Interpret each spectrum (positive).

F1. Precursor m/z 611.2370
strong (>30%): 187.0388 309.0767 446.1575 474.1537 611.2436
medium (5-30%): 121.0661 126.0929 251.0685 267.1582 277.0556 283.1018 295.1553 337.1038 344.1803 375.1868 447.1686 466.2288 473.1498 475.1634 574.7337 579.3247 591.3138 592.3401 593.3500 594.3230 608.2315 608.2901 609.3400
Formula C33H33F3N2O6 ([M+H]+), rings plus double bonds: 17. No structure assigned. Retention 3.4 min.
Fragment ions: 475.1634 = C28H22F3N2O2+; 447.1686 = C27H22F3N2O+; 309.0767 = C15H14FO6+; 295.1553 = C13H24FO6+; 267.1582 = C15H23O4+; 251.0685 = C14H10F3O+; 187.0388 = C11H7O3+; 121.0661 = C5H10FO2+

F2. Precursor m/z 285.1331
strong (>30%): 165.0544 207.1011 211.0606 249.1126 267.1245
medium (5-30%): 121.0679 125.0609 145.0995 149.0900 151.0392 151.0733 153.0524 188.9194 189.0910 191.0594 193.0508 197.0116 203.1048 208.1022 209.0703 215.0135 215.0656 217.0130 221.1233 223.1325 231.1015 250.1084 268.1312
The ion is C14H21O6+. Retention 3.3 min.
Fragment ions: 268.1312 = C14H20O5+•; 249.1126 = C14H17O4+ (loss of 2 H2O); 231.1015 = C14H15O3+ (loss of 3 H2O); 223.1325 = C13H19O3+ (loss of CH2O3); 211.0606 = C10H11O5+ (loss of C4H10O); 207.1011 = C12H15O3+ (loss of C2H6O3); 189.0910 = C12H13O2+ (loss of C2H8O4); 165.0544 = C9H9O3+; 151.0392 = C8H7O3+
Candidates for C14H20O6 [M+H]+, with the chance of each: 0.15 Cc1c(CCCC(C)O)oc(CCC(=O)O)c1C(=O)O; 0.85 none of these

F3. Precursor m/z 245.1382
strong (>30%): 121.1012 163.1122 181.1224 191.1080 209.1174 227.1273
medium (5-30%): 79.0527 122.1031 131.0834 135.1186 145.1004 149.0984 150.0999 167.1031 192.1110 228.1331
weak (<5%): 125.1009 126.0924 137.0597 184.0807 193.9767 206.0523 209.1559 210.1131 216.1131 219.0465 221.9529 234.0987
C12H21O5+; most likely C12H20O5 as [M+H]+. No structure assigned. Retention 2.5 min.
Fragment ions: 227.1273 = C12H19O4+ (loss of H2O); 209.1174 = C12H17O3+ (loss of 2 H2O); 181.1224 = C11H17O2+ (loss of CH2O2 + H2O); 163.1122 = C11H15O+ (loss of CH6O4); 145.1004 = C11H13+; 121.1012 = C9H13+

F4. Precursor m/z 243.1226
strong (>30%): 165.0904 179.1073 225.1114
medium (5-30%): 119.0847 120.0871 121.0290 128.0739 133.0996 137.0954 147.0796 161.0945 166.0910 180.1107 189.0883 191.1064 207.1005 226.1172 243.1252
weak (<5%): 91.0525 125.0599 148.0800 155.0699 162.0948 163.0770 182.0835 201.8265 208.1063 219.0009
C12H19O5+; most likely C12H18O5 as [M+H]+. No structure assigned. Retention 2.5 min.
Fragment ions: 243.1252 = precursor; 225.1114 = C12H17O4+ (loss of H2O); 207.1005 = C12H15O3+ (loss of 2 H2O); 179.1073 = C11H15O2+ (loss of CH2O2 + H2O); 165.0904 = C10H13O2+ (loss of C2H6O3); 155.0699 = C8H11O3+ (loss of C4H8O2); 147.0796 = C10H11O+ (loss of C2H8O4); 137.0954 = C9H13O+; 121.0290 = C7H5O2+; 119.0847 = C9H11+
Candidates for C12H18O5 [M+H]+, with the chance of each: 0.10 O=C(O)CCC12CCCCC1(O)OC(=O)CC2; 0.09 O=C(O)CCC1(CCC(=O)O)CCCCC1=O; 0.07 O=C(O)CCCCC1C(=O)CCC1CC(=O)O (in silico); 0.05 CC1CCC(CC(=O)O)C(CCC(=O)O)C1=O; 0.04 3-[3-(2-carboxyethyl)-2-oxocyclohexyl]propanoic acid, O=C(O)CCC1CCCC(CCC(=O)O)C1=O; 0.65 none of these

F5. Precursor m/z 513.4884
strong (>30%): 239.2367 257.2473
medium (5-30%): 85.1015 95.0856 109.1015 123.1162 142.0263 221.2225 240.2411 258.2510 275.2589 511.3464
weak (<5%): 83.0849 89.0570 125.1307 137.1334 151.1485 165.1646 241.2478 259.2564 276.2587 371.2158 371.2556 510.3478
The ion is C32H65O4+. Retention 7.5 min.
Fragment ions: 275.2589 = C16H35O3+; 257.2473 = C16H33O2+; 239.2367 = C16H31O+; 123.1162 = C9H15+; 109.1015 = C8H13+; 95.0856 = C7H11+; 85.1015 = C6H13+

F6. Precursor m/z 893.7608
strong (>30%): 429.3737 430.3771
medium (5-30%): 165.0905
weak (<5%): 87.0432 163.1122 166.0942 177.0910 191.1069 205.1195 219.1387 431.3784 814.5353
The ion is C58H101O6+. Retention 9.1 min.
Fragment ions: 429.3737 = C29H49O2+; 165.0905 = C10H13O2+

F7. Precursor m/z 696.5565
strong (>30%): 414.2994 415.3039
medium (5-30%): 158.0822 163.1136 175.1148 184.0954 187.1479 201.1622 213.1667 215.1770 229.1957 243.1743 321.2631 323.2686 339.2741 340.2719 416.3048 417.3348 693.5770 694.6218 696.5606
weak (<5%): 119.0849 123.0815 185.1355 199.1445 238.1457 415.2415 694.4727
The ion is C44H74NO5+. Class: Steroids and steroid derivatives. Retention 9.4 min.
Fragment ions: 696.5606 = precursor; 417.3348 = C27H45O3+; 414.2994 = C26H40NO3+; 321.2631 = C17H37O5+; 243.1743 = C17H23O+; 229.1957 = C17H25+; 187.1479 = C14H19+; 119.0849 = C9H11+

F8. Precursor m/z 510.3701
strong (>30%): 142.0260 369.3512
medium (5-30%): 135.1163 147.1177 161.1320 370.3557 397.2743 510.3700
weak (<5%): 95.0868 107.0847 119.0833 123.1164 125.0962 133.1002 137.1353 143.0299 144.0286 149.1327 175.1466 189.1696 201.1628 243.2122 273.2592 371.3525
[M+H]+ of C29H52NO4P; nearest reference C1CC2(C)C(C(C)CCCC(C)C)CCC2C2CC=C3CC(OP(=O)(O)OCCN)CCC3(C)C12, or a close isomer. Retention 6.9 min.
Fragment ions: 510.3700 = precursor; 369.3512 = C27H45+; 201.1628 = C15H21+; 161.1320 = C12H17+; 149.1327 = C11H17+; 142.0260 = C2H9NO4P+; 135.1163 = C10H15+; 133.1002 = C10H13+; 123.1164 = C9H15+; 107.0847 = C8H11+

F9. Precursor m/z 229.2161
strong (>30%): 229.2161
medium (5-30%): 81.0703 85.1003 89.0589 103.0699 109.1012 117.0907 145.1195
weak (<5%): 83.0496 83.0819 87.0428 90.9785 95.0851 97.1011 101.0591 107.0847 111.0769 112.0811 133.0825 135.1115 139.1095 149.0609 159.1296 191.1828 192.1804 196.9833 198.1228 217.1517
The ion is C14H29O2+. Class: Fatty Acyls. Retention 6.9 min.
Fragment ions: 229.2161 = precursor; 117.0907 = C6H13O2+; 109.1012 = C8H13+; 107.0847 = C8H11+; 101.0591 = C5H9O2+; 97.1011 = C7H13+; 95.0851 = C7H11+; 85.1003 = C6H13+; 83.0496 = C5H7O+; 81.0703 = C6H9+
Candidates for C14H28O2 [M+H]+, with the chance of each: 0.06 Myristic acid, CCCCCCCCCCCCCC(=O)O; 0.94 none of these

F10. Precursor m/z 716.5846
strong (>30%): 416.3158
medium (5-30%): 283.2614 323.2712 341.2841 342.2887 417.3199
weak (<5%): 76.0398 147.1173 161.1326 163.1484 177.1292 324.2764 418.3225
C44H78NO6+; most likely C44H77NO6 as [M+H]+. No structure assigned. Retention 8.9 min.
Fragment ions: 416.3158 = C26H42NO3+; 341.2841 = C24H37O+; 76.0398 = C2H6NO2+
Candidates for C44H77NO6 [M+H]+, with the chance of each: 0.17 CCCCCCC(O)CCCCCCCCCCC(=O)OC1CCC2(C)C(CCC3C2CCC2(C)C(C(C)CCC(=O)NCC(=O)O)CCC32)C1 (in silico); 0.83 none of these

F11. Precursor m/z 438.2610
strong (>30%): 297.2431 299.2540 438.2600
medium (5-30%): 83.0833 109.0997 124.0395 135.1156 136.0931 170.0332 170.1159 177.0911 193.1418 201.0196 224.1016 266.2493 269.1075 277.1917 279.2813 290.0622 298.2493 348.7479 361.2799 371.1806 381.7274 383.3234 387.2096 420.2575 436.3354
[M+H]+ of LPE 15:1, C20H40NO7P (rule-based lipid annotation). Retention 5.2 min.
Fragment ions: 438.2600 = precursor; 297.2431 = C18H33O3+; 277.1917 = C14H30O3P+; 177.0911 = C11H13O2+; 124.0395 = C6H6NO2+

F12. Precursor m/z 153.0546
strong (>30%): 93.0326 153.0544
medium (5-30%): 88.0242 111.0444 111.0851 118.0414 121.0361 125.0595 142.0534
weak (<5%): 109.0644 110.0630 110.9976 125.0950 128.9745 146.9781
C8H9O3+; most likely C8H8O3 as [M+H]+. No structure assigned. Retention 2.2 min.
Fragment ions: 153.0544 = precursor; 125.0595 = C7H9O2+ (loss of CO); 118.0414 = C8H6O+•; 111.0444 = C6H7O2+ (loss of C2H2O); 109.0644 = C7H9O+ (loss of CO2); 93.0326 = C6H5O+ (loss of C2H4O2)
Candidates for C8H8O3 [M+H]+, with the chance of each: 0.29 Vanillin, COc1cc(C=O)ccc1O; 0.07 3-Methylsalicylic acid, Cc1cccc(C(=O)O)c1O; 0.06 4-acetyl-4-hydroxycyclohexa-2,5-dien-1-one, CC(=O)C1(O)C=CC(=O)C=C1; 0.58 none of these

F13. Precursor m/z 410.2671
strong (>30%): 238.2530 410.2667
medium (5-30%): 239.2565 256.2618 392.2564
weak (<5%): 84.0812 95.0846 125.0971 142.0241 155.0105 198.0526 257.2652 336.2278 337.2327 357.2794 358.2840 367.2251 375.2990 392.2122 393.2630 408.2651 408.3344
[M+H]+ of LPE O-14:1, C19H40NO6P. Retention 5.2 min.
Fragment ions: 410.2667 = precursor; 392.2564 = C19H39NO5P+ (loss of H2O); 367.2251 = C17H36O6P+ (loss of C2H5N); 238.2530 = C16H32N+; 198.0526 = C5H13NO5P+; 155.0105 = C3H8O5P+

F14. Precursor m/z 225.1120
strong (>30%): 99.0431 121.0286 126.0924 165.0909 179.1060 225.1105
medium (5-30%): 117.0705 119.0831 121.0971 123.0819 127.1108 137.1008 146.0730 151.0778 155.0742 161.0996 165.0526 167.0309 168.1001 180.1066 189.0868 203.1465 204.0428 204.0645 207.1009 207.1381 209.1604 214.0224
The ion is C12H17O4+. Retention 2.5 min.
Fragment ions: 225.1105 = precursor; 207.1009 = C12H15O3+ (loss of H2O); 179.1060 = C11H15O2+ (loss of CH2O2); 165.0909 = C10H13O2+ (loss of C2H4O2); 127.1108 = C8H15O+ (loss of C4H2O3); 121.0286 = C7H5O2+; 117.0705 = C9H9+; 99.0431 = C5H7O2+

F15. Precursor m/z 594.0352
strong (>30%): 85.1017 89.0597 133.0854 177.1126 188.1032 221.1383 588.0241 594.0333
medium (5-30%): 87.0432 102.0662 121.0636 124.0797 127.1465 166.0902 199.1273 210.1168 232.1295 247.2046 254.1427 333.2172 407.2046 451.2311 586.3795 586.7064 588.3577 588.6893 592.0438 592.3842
Precursor ion composition C22H16BrF3N7O5+; no structure assigned. Retention 6.1 min.
Fragment ions: 594.0333 = precursor; 232.1295 = C10H14N7+; 102.0662 = C3H8N3O+; 87.0432 = C4H7O2+

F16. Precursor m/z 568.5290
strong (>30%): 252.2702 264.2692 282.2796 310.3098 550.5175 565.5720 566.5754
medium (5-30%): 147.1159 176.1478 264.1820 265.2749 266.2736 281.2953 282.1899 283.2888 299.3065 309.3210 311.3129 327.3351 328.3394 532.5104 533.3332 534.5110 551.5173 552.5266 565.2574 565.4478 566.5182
C35H70NO4+; most likely C35H69NO4 as [M+H]+. No structure assigned. Retention 9.5 min.
Fragment ions: 550.5175 = C35H68NO3+ (loss of H2O); 310.3098 = C20H40NO+; 282.2796 = C18H36NO+; 264.2692 = C18H34N+; 147.1159 = C11H15+

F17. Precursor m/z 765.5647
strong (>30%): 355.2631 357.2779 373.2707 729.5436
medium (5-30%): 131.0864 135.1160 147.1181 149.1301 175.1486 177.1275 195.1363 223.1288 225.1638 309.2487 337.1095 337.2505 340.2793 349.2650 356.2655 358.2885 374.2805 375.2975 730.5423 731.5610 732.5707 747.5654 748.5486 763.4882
The ion is C48H77O7+. Class: Steroids and steroid derivatives. Retention 7.7 min.
Fragment ions: 729.5436 = C48H73O5+ (loss of 2 H2O); 357.2779 = C24H37O2+; 355.2631 = C24H35O2+; 225.1638 = C17H21+; 177.1275 = C12H17O+; 175.1486 = C13H19+; 135.1160 = C10H15+
Candidates for C48H76O7 [M+H]+, with the chance of each: 0.31 CC(CCC(=O)OC1CCC2(C)C(C1)CC(O)C1C2CCC2(C)C(C(C)CCC(=O)O)CCC12)C1CCC2C3C(=O)CC4CC(O)CCC4(C)C3CCC12C; 0.69 none of these

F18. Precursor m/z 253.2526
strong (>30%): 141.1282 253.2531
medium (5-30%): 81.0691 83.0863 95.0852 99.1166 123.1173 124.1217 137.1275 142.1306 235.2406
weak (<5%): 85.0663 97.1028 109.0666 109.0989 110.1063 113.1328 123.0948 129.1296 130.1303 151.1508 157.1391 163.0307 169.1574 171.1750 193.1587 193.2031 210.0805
The ion is C17H33O+. May be an in-source fragment. Retention 6.5 min.
Fragment ions: 253.2531 = precursor; 141.1282 = C9H17O+; 123.1173 = C9H15+; 99.1166 = C7H15+; 95.0852 = C7H11+; 83.0863 = C6H11+; 81.0691 = C6H9+

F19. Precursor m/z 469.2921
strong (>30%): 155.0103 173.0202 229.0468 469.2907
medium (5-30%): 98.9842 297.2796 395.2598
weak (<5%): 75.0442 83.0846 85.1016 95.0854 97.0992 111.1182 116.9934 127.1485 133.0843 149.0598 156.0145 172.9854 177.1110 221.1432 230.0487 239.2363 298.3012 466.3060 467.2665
[M+H]+ of LPG O-16:1, C22H45O8P. Retention 6.2 min.
Fragment ions: 469.2907 = precursor; 297.2796 = C19H37O2+; 229.0468 = C6H14O7P+; 177.1110 = C8H17O4+; 173.0202 = C3H10O6P+; 155.0103 = C3H8O5P+; 98.9842 = H4O4P+; 85.1016 = C6H13+; 83.0846 = C6H11+

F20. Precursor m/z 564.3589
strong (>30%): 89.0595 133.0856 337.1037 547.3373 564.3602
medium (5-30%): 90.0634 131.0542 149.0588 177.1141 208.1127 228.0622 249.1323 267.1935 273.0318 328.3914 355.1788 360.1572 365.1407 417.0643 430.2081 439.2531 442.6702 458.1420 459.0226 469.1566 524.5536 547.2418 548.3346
The ion is C24H54NO13+. Retention 2.7 min.
Fragment ions: 564.3602 = precursor; 249.1323 = C11H21O6+; 208.1127 = C15H14N+; 177.1141 = C11H15NO+•; 149.0588 = C9H9O2+; 133.0856 = C6H13O3+; 89.0595 = C4H9O2+

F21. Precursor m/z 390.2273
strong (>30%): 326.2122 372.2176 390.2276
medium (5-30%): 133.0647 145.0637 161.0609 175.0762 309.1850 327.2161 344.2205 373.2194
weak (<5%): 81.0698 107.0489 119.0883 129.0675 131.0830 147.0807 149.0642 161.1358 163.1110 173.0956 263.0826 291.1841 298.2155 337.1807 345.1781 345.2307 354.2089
The ion is C22H32NO5+. Retention 4.3 min.
Fragment ions: 390.2276 = precursor; 372.2176 = C22H30NO4+ (loss of H2O); 344.2205 = C21H30NO3+ (loss of CH2O2); 337.1807 = C22H25O3+ (loss of 2 H2O + NH3); 326.2122 = C21H28NO2+ (loss of CH2O2 + H2O); 309.1850 = C21H25O2+ (loss of CH7NO3); 298.2155 = C20H28NO+ (loss of C2H4O4); 173.0956 = C12H13O+; 147.0807 = C10H11O+; 145.0637 = C10H9O+; 133.0647 = C9H9O+; 107.0489 = C7H7O+; 81.0698 = C6H9+

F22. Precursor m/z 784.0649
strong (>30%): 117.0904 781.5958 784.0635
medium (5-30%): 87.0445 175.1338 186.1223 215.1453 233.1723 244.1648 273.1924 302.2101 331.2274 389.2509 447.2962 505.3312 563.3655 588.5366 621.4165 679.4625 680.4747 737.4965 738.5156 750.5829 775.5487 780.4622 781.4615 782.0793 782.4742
Unknown. Retention 8.6 min.

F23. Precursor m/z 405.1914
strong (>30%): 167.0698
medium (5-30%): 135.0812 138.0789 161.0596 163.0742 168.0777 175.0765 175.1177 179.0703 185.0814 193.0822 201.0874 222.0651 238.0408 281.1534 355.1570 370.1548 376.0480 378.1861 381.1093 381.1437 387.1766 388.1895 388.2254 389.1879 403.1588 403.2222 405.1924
The ion is C22H29O7+. Retention 2.9 min.
Fragment ions: 405.1924 = precursor; 281.1534 = C19H21O2+; 185.0814 = C9H13O4+; 179.0703 = C10H11O3+; 167.0698 = C9H11O3+; 161.0596 = C10H9O2+; 135.0812 = C9H11O+

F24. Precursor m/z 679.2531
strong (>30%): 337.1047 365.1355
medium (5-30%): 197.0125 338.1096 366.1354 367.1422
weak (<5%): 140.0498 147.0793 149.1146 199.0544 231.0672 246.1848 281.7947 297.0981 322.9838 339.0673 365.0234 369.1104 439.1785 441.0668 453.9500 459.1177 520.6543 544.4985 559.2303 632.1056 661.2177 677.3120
No annotation. Retention 2.3 min.

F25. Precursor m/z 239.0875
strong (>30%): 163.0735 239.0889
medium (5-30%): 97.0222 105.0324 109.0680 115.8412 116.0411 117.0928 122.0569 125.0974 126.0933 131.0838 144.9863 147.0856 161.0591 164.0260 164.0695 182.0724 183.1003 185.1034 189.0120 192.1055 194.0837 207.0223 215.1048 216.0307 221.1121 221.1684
Unassigned. Retention 2.6 min.

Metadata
Organism: Homo sapiens
Instrument: maXis
Study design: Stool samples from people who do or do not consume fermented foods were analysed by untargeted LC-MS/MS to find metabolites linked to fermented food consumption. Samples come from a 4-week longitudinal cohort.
Sample metadata: material: feces
Title: Danone fermentation study
